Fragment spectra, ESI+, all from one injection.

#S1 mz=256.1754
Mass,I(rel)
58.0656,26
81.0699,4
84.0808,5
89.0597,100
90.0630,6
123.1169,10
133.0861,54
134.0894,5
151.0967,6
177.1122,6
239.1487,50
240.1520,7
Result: The ion is C10H26NO6+. Class: Organooxygen compounds. RT = 0.9 min.
Peak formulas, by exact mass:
- 81.0699 C6H9+
- 89.0597 C4H9O2+
- 123.1169 C9H15+
- 133.0861 C6H13O3+
- 151.0967 C6H15O4+
- 177.1122 C8H17O4+ (loss of C2H9NO2)
- 239.1487 C10H23O6+ (loss of NH3)

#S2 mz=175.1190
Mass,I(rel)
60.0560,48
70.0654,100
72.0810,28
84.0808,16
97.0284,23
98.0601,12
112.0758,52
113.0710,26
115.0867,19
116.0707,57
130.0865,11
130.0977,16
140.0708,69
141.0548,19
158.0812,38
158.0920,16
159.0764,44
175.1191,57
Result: C6H15N4O2+; most likely C6H14N4O2 as [M+H]+. No structure assigned. RT = 0.2 min.
Peak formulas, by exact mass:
- 70.0654 C4H8N+
- 72.0810 C4H10N+
- 84.0808 C5H10N+ (loss of CH5N3O2)
- 98.0601 C5H8NO+ (loss of CH7N3O)
- 113.0710 C5H9N2O+ (loss of CH6N2O)
- 115.0867 C5H11N2O+ (loss of CH4N2O)
- 116.0707 C5H10NO2+ (loss of CH5N3)
- 130.0977 C5H12N3O+ (loss of CH3NO)
- 158.0920 C6H12N3O2+ (loss of NH3)
- 175.1191 C6H15N4O2+ precursor
Possible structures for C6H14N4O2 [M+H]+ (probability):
- Arginine, NC(N)=NCCCC(N)C(=O)O, p=0.16
- something else, p=0.84

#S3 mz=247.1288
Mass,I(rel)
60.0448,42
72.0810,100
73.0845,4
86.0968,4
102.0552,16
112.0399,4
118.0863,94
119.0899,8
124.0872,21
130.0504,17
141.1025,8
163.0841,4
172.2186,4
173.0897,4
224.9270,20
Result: C10H19N2O5+; most likely C10H18N2O5 as [M+H]+. No structure assigned. Class: Carboxylic acids and derivatives. RT = 0.8 min.
Peak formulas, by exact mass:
- 60.0448 C2H6NO+
- 72.0810 C4H10N+
- 86.0968 C5H12N+
- 102.0552 C4H8NO2+
- 112.0399 C5H6NO2+
- 118.0863 C5H12NO2+
- 130.0504 C5H8NO3+
- 141.1025 C7H13N2O+
Possible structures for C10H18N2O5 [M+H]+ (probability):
- gamma-glutamylvaline, CC(C)C(NC(=O)CCC(N)C(=O)O)C(=O)O, p=0.29
- 2-amino-5-[[(1S)-1-carboxybutyl]amino]-5-oxopentanoic acid, CCCC(NC(=O)CCC(N)C(=O)O)C(=O)O, p=0.17
- something else, p=0.54

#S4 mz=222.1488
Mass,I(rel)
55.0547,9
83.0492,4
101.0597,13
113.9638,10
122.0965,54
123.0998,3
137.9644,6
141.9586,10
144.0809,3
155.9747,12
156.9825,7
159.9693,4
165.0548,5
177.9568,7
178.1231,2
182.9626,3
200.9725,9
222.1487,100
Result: The ion is C13H20NO2+. RT = 0.8 min.
Peak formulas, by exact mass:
- 55.0547 C4H7+
- 83.0492 C5H7O+
- 101.0597 C5H9O2+
- 122.0965 C8H12N+
- 144.0809 C10H10N+ (loss of C3H10O2)
- 178.1231 C11H16NO+ (loss of C2H4O)
- 222.1487 C13H20NO2+ precursor

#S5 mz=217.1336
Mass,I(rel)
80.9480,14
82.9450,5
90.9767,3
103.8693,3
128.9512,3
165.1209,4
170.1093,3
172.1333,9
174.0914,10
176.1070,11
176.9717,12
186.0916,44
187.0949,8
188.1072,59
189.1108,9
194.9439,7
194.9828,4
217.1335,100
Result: C13H17N2O+; most likely C13H16N2O as [M+H]+. No structure assigned. RT = 1.0 min.
Peak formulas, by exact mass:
- 174.0914 C11H12NO+ (loss of C2H5N)
- 176.1070 C11H14NO+ (loss of C2H3N)
- 186.0916 C12H12NO+ (loss of CH5N)
- 188.1072 C12H14NO+ (loss of CH3N)
- 217.1335 C13H17N2O+ precursor
Possible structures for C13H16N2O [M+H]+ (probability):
- CC1c2c(O)ccc3[nH]cc(c23)CCN1C, p=0.33
- COc1ccc2[nH]cc3c2c1CN(C)CC3 (in silico), p=0.04
- something else, p=0.63

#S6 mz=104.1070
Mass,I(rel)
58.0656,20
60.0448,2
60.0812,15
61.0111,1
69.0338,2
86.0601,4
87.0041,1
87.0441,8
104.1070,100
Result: The ion is C5H14NO+. Class: Organonitrogen compounds. RT = 0.3 min.
Peak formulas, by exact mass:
- 58.0656 C3H8N+ (loss of C2H6O)
- 60.0448 C2H6NO+ (loss of C3H8)
- 60.0812 C3H10N+ (loss of C2H4O)
- 104.1070 C5H14NO+ precursor

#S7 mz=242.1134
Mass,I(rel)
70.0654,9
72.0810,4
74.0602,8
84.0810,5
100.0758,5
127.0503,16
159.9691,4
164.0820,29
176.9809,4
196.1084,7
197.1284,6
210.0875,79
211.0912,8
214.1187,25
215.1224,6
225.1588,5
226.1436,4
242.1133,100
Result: C10H16N3O4+; most likely C10H15N3O4 as [M+H]+. No structure assigned. RT = 0.5 min.
Peak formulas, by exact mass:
- 70.0654 C4H8N+
- 72.0810 C4H10N+
- 74.0602 C3H8NO+
- 84.0810 C5H10N+
- 100.0758 C5H10NO+
- 127.0503 C5H7N2O2+
- 164.0820 C8H10N3O+ (loss of C2H6O3)
- 196.1084 C9H14N3O2+ (loss of CH2O2)
- 210.0875 C9H12N3O3+ (loss of CH4O)
- 214.1187 C9H16N3O3+ (loss of CO)
- 242.1133 C10H16N3O4+ precursor
Possible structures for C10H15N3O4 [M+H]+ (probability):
- COCCC(=O)NC(Cc1cnc[nH]1)C(=O)O, p=0.34
- 2-imino-3-methylene-5-(carboxy-threoninyl)pyrrolidine, C=C1CC(C(=O)NC(C(=O)O)C(C)O)NC1=N, p=0.04
- something else, p=0.62

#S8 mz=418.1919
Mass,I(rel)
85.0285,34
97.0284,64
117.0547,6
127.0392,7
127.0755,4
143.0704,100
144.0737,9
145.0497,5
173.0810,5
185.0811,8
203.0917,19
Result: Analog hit: Palatinose | OCC1OC(OCC2OC(O)(CO)C(O)C2O)C(O)C(O)C1O | [M+NH4]+ | delta +58.0419 | +C3H6O. 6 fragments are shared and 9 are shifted. Ion C15H32NO12+, neutral C15H28O12. Treat the relationship as a lead only. RT = 0.3 min.
Peak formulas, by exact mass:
- 85.0285 C4H5O2+
- 97.0284 C5H5O2+
- 127.0392 C6H7O3+
- 127.0755 C7H11O2+
- 143.0704 C7H11O3+
- 145.0497 C6H9O4+
- 173.0810 C8H13O4+
- 185.0811 C9H13O4+
- 203.0917 C9H15O5+

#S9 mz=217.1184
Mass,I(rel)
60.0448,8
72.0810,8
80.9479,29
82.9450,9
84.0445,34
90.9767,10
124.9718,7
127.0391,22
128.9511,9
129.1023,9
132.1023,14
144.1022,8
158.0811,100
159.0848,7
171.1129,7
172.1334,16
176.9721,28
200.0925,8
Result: The ion is C9H17N2O4+. Class: Carboxylic acids and derivatives. RT = 0.6 min.
Peak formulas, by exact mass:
- 60.0448 C2H6NO+
- 72.0810 C4H10N+
- 84.0445 C4H6NO+
- 127.0391 C6H7O3+ (loss of C3H10N2O)
- 129.1023 C6H13N2O+ (loss of C3H4O3)
- 132.1023 C6H14NO2+ (loss of C3H3NO2)
- 144.1022 C7H14NO2+ (loss of C2H3NO2)
- 158.0811 C7H12NO3+ (loss of C2H5NO)
- 171.1129 C8H15N2O2+ (loss of CH2O2)
- 200.0925 C9H14NO4+ (loss of NH3)

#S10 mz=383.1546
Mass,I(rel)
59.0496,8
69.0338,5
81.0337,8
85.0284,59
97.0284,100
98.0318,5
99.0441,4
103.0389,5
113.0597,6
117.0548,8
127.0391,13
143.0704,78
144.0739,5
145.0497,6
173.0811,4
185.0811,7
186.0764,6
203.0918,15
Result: C15H27O11+; most likely C15H26O11 as [M+H]+. No structure assigned. RT = 0.3 min.
Peak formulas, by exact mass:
- 59.0496 C3H7O+
- 69.0338 C4H5O+
- 81.0337 C5H5O+
- 85.0284 C4H5O2+
- 97.0284 C5H5O2+
- 99.0441 C5H7O2+
- 103.0389 C4H7O3+
- 113.0597 C6H9O2+
- 117.0548 C5H9O3+
- 127.0391 C6H7O3+
- 143.0704 C7H11O3+
- 145.0497 C6H9O4+
- 173.0811 C8H13O4+
- 185.0811 C9H13O4+
- 203.0918 C9H15O5+

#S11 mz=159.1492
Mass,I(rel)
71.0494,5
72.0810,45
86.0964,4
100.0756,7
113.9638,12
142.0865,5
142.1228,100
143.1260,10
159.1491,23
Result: C8H19N2O+; most likely C8H18N2O as [M+H]+. No structure assigned. Class: Carboximidic acids and derivatives. RT = 0.4 min.
Peak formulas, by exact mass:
- 71.0494 C4H7O+ (loss of C4H12N2)
- 72.0810 C4H10N+ (loss of C4H9NO)
- 86.0964 C5H12N+ (loss of C3H7NO)
- 100.0756 C5H10NO+ (loss of C3H9N)
- 142.1228 C8H16NO+ (loss of NH3)
- 159.1491 C8H19N2O+ precursor
Possible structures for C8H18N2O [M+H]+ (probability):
- CCC=C(O)NCCCCN (in silico), p=0.12
- something else, p=0.88

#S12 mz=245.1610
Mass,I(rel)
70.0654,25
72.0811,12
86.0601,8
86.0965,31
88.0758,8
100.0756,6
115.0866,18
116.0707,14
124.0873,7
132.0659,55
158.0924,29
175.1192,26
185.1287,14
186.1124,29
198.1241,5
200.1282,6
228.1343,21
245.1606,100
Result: C10H21N4O3+; most likely C10H20N4O3 as [M+H]+. No structure assigned. Class: Carboxylic acids and derivatives. RT = 0.4 min.
Peak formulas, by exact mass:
- 70.0654 C4H8N+
- 72.0811 C4H10N+
- 86.0601 C4H8NO+
- 86.0965 C5H12N+
- 88.0758 C4H10NO+
- 100.0756 C5H10NO+
- 115.0866 C5H11N2O+
- 116.0707 C5H10NO2+
- 124.0873 C6H10N3+
- 132.0659 C5H10NO3+
- 158.0924 C6H12N3O2+ (loss of C4H9NO)
- 175.1192 C6H15N4O2+ (loss of C4H6O)
- 185.1287 C9H17N2O2+ (loss of CH4N2O)
- 186.1124 C9H16NO3+ (loss of CH5N3)
- 198.1241 C9H16N3O2+ (loss of CH5NO)
- 228.1343 C10H18N3O3+ (loss of NH3)
- 245.1606 C10H21N4O3+ precursor

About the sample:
Sample origin: Homo sapiens
Mass spectrometer: Q Exactive
Clinical group: schizophrenia
Material: stool
Method: positive mode, Q Exactive
Title: Schizophrenia and aging study
